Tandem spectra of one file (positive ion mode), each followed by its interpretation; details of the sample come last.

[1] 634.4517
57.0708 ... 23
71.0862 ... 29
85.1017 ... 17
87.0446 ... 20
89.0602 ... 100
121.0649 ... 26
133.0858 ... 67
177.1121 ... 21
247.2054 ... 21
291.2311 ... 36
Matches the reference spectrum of Nonoxynol-9. Formula C33H60O10, ion [M+NH4]+, structure CCCCCCCCCc1ccc(OCCOCCOCCOCCOCCOCCOCCOCCOCCO)cc1. Belongs to Benzenoids / Phenol ethers. Retention time: 63 s. Energy setting: 40.
Annotated peaks: 57.0708: C4H9+ from *CCCC | 71.0862: C5H11+ from *CCCCC | 85.1017: C6H13+ from *CCCCCC | 87.0446: C4H7O2+ | 89.0602: C4H9O2+ from *CCOCCO | 121.0649: C8H9O+ | 133.0858: C6H13O3+ from *CCOCCOCCO | 177.1121: C8H17O4+ from *CCOCCOCCOCCO | 247.2054: C17H27O+ from *CCOc1ccc(CCCCCCCCC)cc1 | 291.2311: C19H31O2+ from *CCOCCOc1ccc(CCCCCCCCC)cc1

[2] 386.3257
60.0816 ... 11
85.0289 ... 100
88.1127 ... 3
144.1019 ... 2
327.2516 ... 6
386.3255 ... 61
acylcarnitine; CAR 15:0; C22H43NO4; [M+H]+. Retention time: 63 s. Energy setting: 40.
Annotated peaks: 60.0816: C3H10N+ | 85.0289: C4H5O2+ | 386.3255: C22H44NO4+ precursor

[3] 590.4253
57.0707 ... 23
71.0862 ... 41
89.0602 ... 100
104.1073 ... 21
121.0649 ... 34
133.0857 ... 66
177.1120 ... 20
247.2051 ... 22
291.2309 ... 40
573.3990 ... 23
The ion is C31H60NO9+. Class: Phenol ethers. Retention time: 64 s. Energy setting: 40.
Annotated peaks: 57.0707: C4H9+ | 71.0862: C5H11+ | 121.0649: C8H9O+ | 247.2051: C17H27O+ | 291.2309: C19H31O2+ | 573.3990: C31H57O9+ (loss of NH3)

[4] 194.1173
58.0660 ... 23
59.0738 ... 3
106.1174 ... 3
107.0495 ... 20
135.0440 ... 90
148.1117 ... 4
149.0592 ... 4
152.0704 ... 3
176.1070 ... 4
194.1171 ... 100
Not annotated. Retention time: 64 s. Energy setting: 40.

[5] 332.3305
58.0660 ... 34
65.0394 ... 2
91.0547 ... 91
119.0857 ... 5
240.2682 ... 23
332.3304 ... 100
[M]+ of C23H42N: Benzyl-dimethyl-tetradecylammonium, CCCCCCCCCCCCCC[N+](C)(C)Cc1ccccc1, or an isomer much like it. Class: Benzene and substituted derivatives. Retention time: 65 s. Energy setting: 40.
Annotated peaks: 58.0660: C3H8N+ | 91.0547: C7H7+ | 119.0857: C9H11+ | 240.2682: C16H34N+ (loss of C7H8) | 332.3304: C23H42N+ precursor
Chance of each structure for C23H42N [M]+: Benzyl-dimethyl-tetradecylammonium, CCCCCCCCCCCCCC[N+](C)(C)Cc1ccccc1, p=0.96 | other, p=0.04

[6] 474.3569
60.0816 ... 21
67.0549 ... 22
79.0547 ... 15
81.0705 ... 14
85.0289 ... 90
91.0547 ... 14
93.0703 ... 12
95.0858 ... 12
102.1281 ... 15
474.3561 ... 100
The ion is C29H48NO4+. Class: Fatty Acyls. Retention time: 65 s. Energy setting: 40.
Annotated peaks: 60.0816: C3H10N+ | 67.0549: C5H7+ | 79.0547: C6H7+ | 81.0705: C6H9+ | 85.0289: C4H5O2+ | 91.0547: C7H7+ | 93.0703: C7H9+ | 95.0858: C7H11+ | 102.1281: C6H16N+ | 474.3561: C29H48NO4+ precursor

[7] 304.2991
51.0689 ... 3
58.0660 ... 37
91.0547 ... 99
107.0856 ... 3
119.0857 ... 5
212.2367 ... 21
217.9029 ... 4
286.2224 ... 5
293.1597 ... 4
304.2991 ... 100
[M]+ of C21H38N: Benzododecinium, CCCCCCCCCCCC[N+](C)(C)Cc1ccccc1, or an isomer much like it. Class: Benzene and substituted derivatives. Retention time: 65 s. Energy setting: 40.
Annotated peaks: 58.0660: C3H8N+ | 91.0547: C7H7+ | 119.0857: C9H11+ | 212.2367: C14H30N+ (loss of C7H8) | 304.2991: C21H38N+ precursor
Chance of each structure for C21H38N [M]+: Benzododecinium, CCCCCCCCCCCC[N+](C)(C)Cc1ccccc1, p=0.96 | other, p=0.04

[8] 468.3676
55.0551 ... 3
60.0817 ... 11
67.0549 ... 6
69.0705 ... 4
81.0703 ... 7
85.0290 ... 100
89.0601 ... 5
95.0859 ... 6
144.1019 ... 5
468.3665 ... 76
[M+H]+ of CAR 20:2;O, C27H49NO5 (rule-based lipid annotation). Retention time: 67 s. Energy setting: 40.
Annotated peaks: 60.0817: C3H10N+ | 67.0549: C5H7+ | 81.0703: C6H9+ | 85.0290: C4H5O2+ | 95.0859: C7H11+ | 144.1019: C7H14NO2+ | 468.3665: C27H50NO5+ precursor

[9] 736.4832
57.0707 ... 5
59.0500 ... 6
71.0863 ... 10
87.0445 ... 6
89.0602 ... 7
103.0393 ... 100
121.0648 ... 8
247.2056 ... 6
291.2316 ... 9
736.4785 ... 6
Likely formula C37H66O13 ([M+NH4]+, ion C37H70NO13+). Class: Phenol ethers. Retention time: 67 s. Energy setting: 40.
Annotated peaks: 57.0707: C4H9+ | 59.0500: C3H7O+ | 71.0863: C5H11+ | 87.0445: C4H7O2+ | 89.0602: C4H9O2+ | 103.0393: C4H7O3+ | 121.0648: C8H9O+ | 247.2056: C17H27O+ | 291.2316: C19H31O2+ | 736.4785: C37H70NO13+ precursor
Chance of each structure for C37H66O13 [M+NH4]+: CCCCCCCCCc1ccc(OCCOCCOCCOCCOCCOCCOCCOCCOCCOCCOCC(=O)O)cc1, p=0.45 | CCC(C)CCC(CC)c1ccc(OCCOCCOCCOCCOCCOCCOCCOCCOCCOCCOCC(=O)O)cc1, p=0.07 | other, p=0.48

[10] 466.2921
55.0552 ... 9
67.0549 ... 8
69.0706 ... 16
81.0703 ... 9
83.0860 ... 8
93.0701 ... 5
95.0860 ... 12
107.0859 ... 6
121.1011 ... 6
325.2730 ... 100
lysophosphatidylethanolamine; LPE 17:1; C22H44NO7P; [M+H]+. Double-bond position and branching are not determined. Retention time: 67 s. Energy setting: 40.
Annotated peaks: 55.0552: C4H7+ | 67.0549: C5H7+ | 69.0706: C5H9+ | 81.0703: C6H9+ | 83.0860: C6H11+ | 93.0701: C7H9+ | 95.0860: C7H11+ | 107.0859: C8H11+ | 121.1011: C9H13+ | 325.2730: C20H37O3+

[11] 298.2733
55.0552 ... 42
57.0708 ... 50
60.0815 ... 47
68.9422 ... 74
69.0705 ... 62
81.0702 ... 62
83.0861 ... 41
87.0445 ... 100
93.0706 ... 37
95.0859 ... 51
The ion is C18H36NO2+. Retention time: 67 s. Energy setting: 40.
Annotated peaks: 55.0552: C4H7+ | 57.0708: C4H9+ | 60.0815: C3H10N+ | 69.0705: C5H9+ | 81.0702: C6H9+ | 83.0861: C6H11+ | 87.0445: C4H7O2+ | 93.0706: C7H9+ | 95.0859: C7H11+

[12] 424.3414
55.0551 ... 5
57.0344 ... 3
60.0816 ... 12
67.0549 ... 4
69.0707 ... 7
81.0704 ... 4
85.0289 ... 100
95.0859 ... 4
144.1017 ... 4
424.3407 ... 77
The ion is C25H46NO4+. Class: Fatty Acyls. Retention time: 68 s. Energy setting: 40.
Annotated peaks: 55.0551: C4H7+ | 60.0816: C3H10N+ | 67.0549: C5H7+ | 69.0707: C5H9+ | 81.0704: C6H9+ | 85.0289: C4H5O2+ | 424.3407: C25H46NO4+ precursor

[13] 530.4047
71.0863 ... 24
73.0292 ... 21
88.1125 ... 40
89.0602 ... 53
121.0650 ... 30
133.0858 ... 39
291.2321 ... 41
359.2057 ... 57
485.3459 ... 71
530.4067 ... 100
The ion is C29H56NO7+. Retention time: 69 s. Energy setting: 40.
Annotated peaks: 71.0863: C5H11+ | 73.0292: C3H5O2+ | 121.0650: C8H9O+ | 291.2321: C19H31O2+ | 359.2057: C18H31O7+ | 485.3459: C27H49O7+ (loss of C2H7N) | 530.4067: C29H56NO7+ precursor

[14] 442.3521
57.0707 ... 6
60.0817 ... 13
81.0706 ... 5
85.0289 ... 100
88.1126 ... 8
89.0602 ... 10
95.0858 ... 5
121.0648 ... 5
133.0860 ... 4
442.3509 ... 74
Level 3: CAR 18:1;O | C25H47NO5 | [M+H]+. Retention time: 69 s. Energy setting: 40.
Annotated peaks: 57.0707: C4H9+ | 60.0817: C3H10N+ | 81.0706: C6H9+ | 85.0289: C4H5O2+ | 88.1126: C5H14N+ | 95.0858: C7H11+ | 121.0648: C8H9O+ | 442.3509: C25H48NO5+ precursor

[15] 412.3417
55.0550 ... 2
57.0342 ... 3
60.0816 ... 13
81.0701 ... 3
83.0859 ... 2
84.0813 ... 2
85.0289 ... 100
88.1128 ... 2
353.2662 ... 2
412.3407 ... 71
The ion is C24H46NO4+. Class: Fatty Acyls. Retention time: 69 s. Energy setting: 40.
Annotated peaks: 60.0816: C3H10N+ | 85.0289: C4H5O2+ | 412.3407: C24H46NO4+ precursor

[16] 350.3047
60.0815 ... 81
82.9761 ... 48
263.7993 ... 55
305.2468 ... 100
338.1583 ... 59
The ion is C22H40NO2+. Retention time: 69 s. Energy setting: 40.
Annotated peaks: 60.0815: C3H10N+ | 305.2468: C20H33O2+ (loss of C2H7N)
Chance of each structure: Ganaxolone, CC(=O)C1CCC2C3CCC4CC(C)(O)CCC4(C)C3CCC12C as [M+NH4]+, p=0.11 | CC(C)NC1CC2(C)C(CCC3C4CCC(O)C4(C)CCC32)CC1O as [M+H]+, p=0.03 | other, p=0.86

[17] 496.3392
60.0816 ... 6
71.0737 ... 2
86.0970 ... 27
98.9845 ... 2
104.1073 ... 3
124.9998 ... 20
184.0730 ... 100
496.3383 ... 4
lysophosphatidylcholine; LPC 16:0; C24H50NO7P; [M+H]+. Retention time: 70 s. Energy setting: 40.
Annotated peaks: 60.0816: C3H10N+ | 86.0970: C5H12N+ | 124.9998: C2H6O4P+ | 496.3383: C24H51NO7P+ precursor

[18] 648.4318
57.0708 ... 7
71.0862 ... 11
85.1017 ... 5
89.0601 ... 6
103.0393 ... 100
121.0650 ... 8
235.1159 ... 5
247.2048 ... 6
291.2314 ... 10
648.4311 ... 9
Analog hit: Nonoxynol-9 | CCCCCCCCCc1ccc(OCCOCCOCCOCCOCCOCCOCCOCCOCCO)cc1 | [M+NH4]+ | delta +13.9793 | +O -H2. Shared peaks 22, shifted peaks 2. Ion C33H62NO11+, neutral C33H58O11. Suggests CH2 oxidized to a carbonyl. Treat the relationship as a lead only. Retention time: 70 s. Energy setting: 40.
Annotated peaks: 57.0708: C4H9+ | 71.0862: C5H11+ | 85.1017: C6H13+ | 89.0601: C4H9O2+ | 103.0393: C4H7O3+ | 121.0650: C8H9O+ | 247.2048: C17H27O+ | 291.2314: C19H31O2+ | 648.4311: C33H62NO11+ precursor

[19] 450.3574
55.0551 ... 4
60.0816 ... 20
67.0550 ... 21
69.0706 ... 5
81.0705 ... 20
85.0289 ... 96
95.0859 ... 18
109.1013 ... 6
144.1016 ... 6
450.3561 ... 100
CAR 20:3, C27H47NO4, [M+H]+; acylcarnitine by its class-specific fragments. Retention time: 70 s. Energy setting: 40.
Annotated peaks: 55.0551: C4H7+ | 60.0816: C3H10N+ | 67.0550: C5H7+ | 69.0706: C5H9+ | 81.0705: C6H9+ | 85.0289: C4H5O2+ | 95.0859: C7H11+ | 109.1013: C8H13+ | 144.1016: C7H14NO2+ | 450.3561: C27H48NO4+ precursor

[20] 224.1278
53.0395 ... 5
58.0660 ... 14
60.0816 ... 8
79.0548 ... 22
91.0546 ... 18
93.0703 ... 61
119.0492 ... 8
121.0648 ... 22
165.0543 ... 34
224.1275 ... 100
The ion is C12H18NO3+. Retention time: 71 s. Energy setting: 40.
Annotated peaks: 53.0395: C4H5+ | 58.0660: C3H8N+ | 60.0816: C3H10N+ | 79.0548: C6H7+ | 91.0546: C7H7+ | 93.0703: C7H9+ | 119.0492: C8H7O+ | 121.0648: C8H9O+ | 165.0543: C9H9O3+ (loss of C3H9N) | 224.1275: C12H18NO3+ precursor
Chance of each structure for C12H18NO3 [M]+: tyrosine betaine, C[N+](C)(C)C(Cc1ccc(O)cc1)C(=O)O, p=0.10 | C[N+](C)(C)CC(OC(=O)O)c1ccccc1 (in silico), p=0.05 | other, p=0.85

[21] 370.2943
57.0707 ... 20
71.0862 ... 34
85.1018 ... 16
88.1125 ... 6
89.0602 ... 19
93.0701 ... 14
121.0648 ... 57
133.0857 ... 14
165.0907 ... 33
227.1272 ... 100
The ion is C21H40NO4+. Class: Phenol ethers. Retention time: 72 s. Energy setting: 40.
Annotated peaks: 57.0707: C4H9+ | 71.0862: C5H11+ | 85.1018: C6H13+ | 93.0701: C7H9+ | 121.0648: C8H9O+ | 165.0907: C10H13O2+ | 227.1272: C12H19O4+

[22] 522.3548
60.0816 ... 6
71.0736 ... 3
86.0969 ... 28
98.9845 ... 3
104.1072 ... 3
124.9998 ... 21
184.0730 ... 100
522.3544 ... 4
[M+H]+ of LPC 18:1, C26H52NO7P (rule-based lipid annotation). The chain is known only by its carbons and double bonds. Retention time: 73 s. Energy setting: 40.
Annotated peaks: 60.0816: C3H10N+ | 86.0969: C5H12N+ | 124.9998: C2H6O4P+ | 522.3544: C26H53NO7P+ precursor

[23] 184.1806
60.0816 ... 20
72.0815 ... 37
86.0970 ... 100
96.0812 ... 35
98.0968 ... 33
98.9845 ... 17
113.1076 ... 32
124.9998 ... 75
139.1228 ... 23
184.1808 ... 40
The ion is C10H22N3+. Retention time: 74 s. Energy setting: 40.
Annotated peaks: 60.0816: C3H10N+ | 72.0815: C4H10N+ | 86.0970: C5H12N+ (loss of C5H10N2) | 96.0812: C6H10N+ (loss of C4H12N2) | 98.0968: C6H12N+ (loss of C4H10N2) | 113.1076: C6H13N2+ (loss of C4H9N) | 139.1228: C8H15N2+ (loss of C2H7N) | 184.1808: C10H22N3+ precursor

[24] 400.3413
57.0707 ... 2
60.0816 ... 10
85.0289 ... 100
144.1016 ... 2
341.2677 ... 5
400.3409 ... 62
The ion is C23H46NO4+. Class: Fatty Acyls. Retention time: 75 s. Energy setting: 40.
Annotated peaks: 60.0816: C3H10N+ | 85.0289: C4H5O2+ | 341.2677: C20H37O4+ (loss of C3H9N) | 400.3409: C23H46NO4+ precursor

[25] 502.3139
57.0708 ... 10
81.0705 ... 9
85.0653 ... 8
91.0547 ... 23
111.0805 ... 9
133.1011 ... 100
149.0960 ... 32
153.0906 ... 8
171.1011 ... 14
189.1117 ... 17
Level 3: C29H40O6 | [M+NH4]+ | CCCc1ccc(C2OC(C(O)CO)C3OC(c4ccc(CCC)cc4)OC(CCC)C3O2)cc1 or isomer. (Benzene and substituted derivatives). Retention time: 75 s. Energy setting: 40.
Annotated peaks: 85.0653: C5H9O+ | 91.0547: C7H7+ | 133.1011: C10H13+ | 149.0960: C10H13O+ | 153.0906: C9H13O2+ | 171.1011: C9H15O3+ | 189.1117: C9H17O4+

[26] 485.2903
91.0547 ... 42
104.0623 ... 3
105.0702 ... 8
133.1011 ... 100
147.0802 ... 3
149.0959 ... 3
C29H40O6, [M+H]+: CCCc1ccc(C2OC(C(O)CO)C3OC(c4ccc(CCC)cc4)OC(CCC)C3O2)cc1 or an isomer (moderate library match). Compound class: Benzenoids > Benzene and substituted derivatives. Retention time: 75 s. Energy setting: 40.
Annotated peaks: 91.0547: C7H7+ | 105.0702: C8H9+ | 133.1011: C10H13+ | 147.0802: C10H11O+ | 149.0959: C10H13O+

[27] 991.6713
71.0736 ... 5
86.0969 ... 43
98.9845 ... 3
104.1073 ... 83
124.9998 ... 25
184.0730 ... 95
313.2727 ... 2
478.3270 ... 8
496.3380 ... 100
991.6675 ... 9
The ion is C48H101N2O14P2+. Class: Glycerophospholipids. Retention time: 75 s. Energy setting: 40.
Annotated peaks: 86.0969: C5H12N+ | 104.1073: C5H14NO+ | 124.9998: C2H6O4P+ | 991.6675: C48H101N2O14P2+ precursor

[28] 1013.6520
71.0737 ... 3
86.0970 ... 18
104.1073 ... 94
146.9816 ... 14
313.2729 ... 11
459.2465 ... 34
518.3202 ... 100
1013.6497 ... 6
The ion is C48H100N2NaO14P2+. Class: Glycerophospholipids. Retention time: 77 s. Energy setting: 40.
Annotated peaks: 86.0970: C5H12N+ | 104.1073: C5H14NO+ | 313.2729: C19H37O3+ | 1013.6497: C48H100N2NaO14P2+ precursor

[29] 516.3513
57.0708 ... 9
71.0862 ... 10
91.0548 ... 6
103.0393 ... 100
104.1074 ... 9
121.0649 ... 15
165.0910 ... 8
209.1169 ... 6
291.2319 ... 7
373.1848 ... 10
Likely formula C27H46O8 ([M+NH4]+, ion C27H50NO8+). Retention time: 77 s. Energy setting: 40.
Annotated peaks: 57.0708: C4H9+ | 71.0862: C5H11+ | 91.0548: C7H7+ | 103.0393: C4H7O3+ | 121.0649: C8H9O+ | 165.0910: C10H13O2+ | 209.1169: C12H17O3+ | 291.2319: C19H31O2+ | 373.1848: C18H29O8+
Chance of each structure for C27H46O8 [M+NH4]+: CCCCCCCCCc1ccc(OCCOCCOCCOCCOCCOCC(=O)O)cc1, p=0.32 | CCCCCCC(C)(C)c1ccc(OCCOCCOCCOCCOCCOCC(=O)O)cc1 (in silico), p=0.06 | CCC(C)CCC(CC)c1ccc(OCCOCCOCCOCCOCCOCC(=O)O)cc1, p=0.04 | other, p=0.58

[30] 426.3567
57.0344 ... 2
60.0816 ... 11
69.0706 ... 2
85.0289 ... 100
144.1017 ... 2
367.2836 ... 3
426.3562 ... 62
The ion is C25H48NO4+. Class: Fatty Acyls. Retention time: 79 s. Energy setting: 40.
Annotated peaks: 60.0816: C3H10N+ | 85.0289: C4H5O2+ | 426.3562: C25H48NO4+ precursor

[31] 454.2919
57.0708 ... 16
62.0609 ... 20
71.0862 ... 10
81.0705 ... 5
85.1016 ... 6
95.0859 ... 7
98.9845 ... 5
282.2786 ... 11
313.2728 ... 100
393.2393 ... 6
lysophosphatidylethanolamine; LPE 16:0; C21H44NO7P; [M+H]+. Retention time: 79 s. Energy setting: 40.
Annotated peaks: 57.0708: C4H9+ | 62.0609: C2H8NO+ | 71.0862: C5H11+ | 81.0705: C6H9+ | 85.1016: C6H13+ | 95.0859: C7H11+ | 98.9845: H4O4P+ | 282.2786: C18H36NO+ | 313.2728: C19H37O3+ | 393.2393: C19H38O6P+ (loss of C2H7NO)

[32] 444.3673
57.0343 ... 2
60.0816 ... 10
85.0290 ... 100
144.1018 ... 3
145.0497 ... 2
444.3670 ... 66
acylcarnitine; CAR 18:0;O; C25H49NO5; [M+H]+. Retention time: 79 s. Energy setting: 40.
Annotated peaks: 60.0816: C3H10N+ | 85.0290: C4H5O2+ | 444.3670: C25H50NO5+ precursor

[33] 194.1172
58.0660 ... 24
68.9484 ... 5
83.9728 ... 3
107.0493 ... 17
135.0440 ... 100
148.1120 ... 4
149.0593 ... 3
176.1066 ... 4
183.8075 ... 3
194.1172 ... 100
No annotation. Retention time: 81 s. Energy setting: 40.

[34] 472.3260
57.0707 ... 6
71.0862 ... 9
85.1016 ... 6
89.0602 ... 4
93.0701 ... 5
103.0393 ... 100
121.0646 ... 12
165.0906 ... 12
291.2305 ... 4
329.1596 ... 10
Likely formula C25H42O7 ([M+NH4]+, ion C25H46NO7+). Retention time: 81 s. Energy setting: 40.
Annotated peaks: 57.0707: C4H9+ | 71.0862: C5H11+ | 85.1016: C6H13+ | 93.0701: C7H9+ | 103.0393: C4H7O3+ | 121.0646: C8H9O+ | 165.0906: C10H13O2+ | 329.1596: C16H25O7+
Chance of each structure for C25H42O7 [M+NH4]+: CCCCCCCCCc1ccc(OCCOCCOCCOCCOCC(=O)O)cc1, p=0.18 | CCCCCCC(C)(C)c1ccc(OCCOCCOCCOCCOCC(=O)O)cc1 (in silico), p=0.03 | other, p=0.79

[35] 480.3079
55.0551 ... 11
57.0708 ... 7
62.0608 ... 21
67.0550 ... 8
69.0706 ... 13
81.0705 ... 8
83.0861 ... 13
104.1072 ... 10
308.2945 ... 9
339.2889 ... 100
[M+H]+ of LPE 18:1, C23H46NO7P (rule-based lipid annotation). Retention time: 82 s. Energy setting: 40.
Annotated peaks: 55.0551: C4H7+ | 57.0708: C4H9+ | 62.0608: C2H8NO+ | 67.0550: C5H7+ | 69.0706: C5H9+ | 81.0705: C6H9+ | 83.0861: C6H11+ | 308.2945: C20H38NO+ | 339.2889: C21H39O3+

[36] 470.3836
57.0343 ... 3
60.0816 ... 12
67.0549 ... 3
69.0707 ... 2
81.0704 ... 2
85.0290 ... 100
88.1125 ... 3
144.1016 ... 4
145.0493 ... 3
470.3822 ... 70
acylcarnitine; CAR 20:1;O; C27H51NO5; [M+H]+. Retention time: 83 s. Energy setting: 40.
Annotated peaks: 60.0816: C3H10N+ | 85.0290: C4H5O2+ | 144.1016: C7H14NO2+ | 470.3822: C27H52NO5+ precursor

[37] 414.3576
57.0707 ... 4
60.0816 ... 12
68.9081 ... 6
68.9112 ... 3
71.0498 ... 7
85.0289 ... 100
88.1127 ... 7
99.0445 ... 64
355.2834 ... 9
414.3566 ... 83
Level 3: CAR 17:0 | C24H47NO4 | [M+H]+. Retention time: 84 s. Energy setting: 40.
Annotated peaks: 60.0816: C3H10N+ | 71.0498: C4H7O+ | 85.0289: C4H5O2+ | 88.1127: C5H14N+ | 99.0445: C5H7O2+ | 355.2834: C21H39O4+ (loss of C3H9N) | 414.3566: C24H48NO4+ precursor

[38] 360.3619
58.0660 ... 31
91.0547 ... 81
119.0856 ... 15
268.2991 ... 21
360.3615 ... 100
Likely formula C25H46N ([M]+, ion C25H46N+). Class: Benzene and substituted derivatives. Retention time: 84 s. Energy setting: 40.
Annotated peaks: 58.0660: C3H8N+ | 91.0547: C7H7+ | 119.0856: C9H11+ | 268.2991: C18H38N+ (loss of C7H8) | 360.3615: C25H46N+ precursor
Chance of each structure for C25H46N [M]+: (4-ethylphenyl)methyl-dimethyl-tetradecylazanium, CCCCCCCCCCCCCC[N+](C)(C)Cc1ccc(CC)cc1, p=0.49 | Cetalkonium, CCCCCCCCCCCCCCCC[N+](C)(C)Cc1ccccc1, p=0.13 | other, p=0.38

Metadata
Sample origin: Mus musculus
Mass spectrometer: Thermo Q Exactive Plus Orbitrap
Study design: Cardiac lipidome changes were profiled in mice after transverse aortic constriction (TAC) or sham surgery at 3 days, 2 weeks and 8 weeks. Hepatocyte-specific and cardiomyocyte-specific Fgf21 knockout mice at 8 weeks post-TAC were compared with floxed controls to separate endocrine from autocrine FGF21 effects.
This injection: time: 2 weeks post-surgery; method: positive ion mode, reversed phase C18; genotype: Fgf21 floxed control (wild type); treatment: transverse aortic constriction; material: heart
Data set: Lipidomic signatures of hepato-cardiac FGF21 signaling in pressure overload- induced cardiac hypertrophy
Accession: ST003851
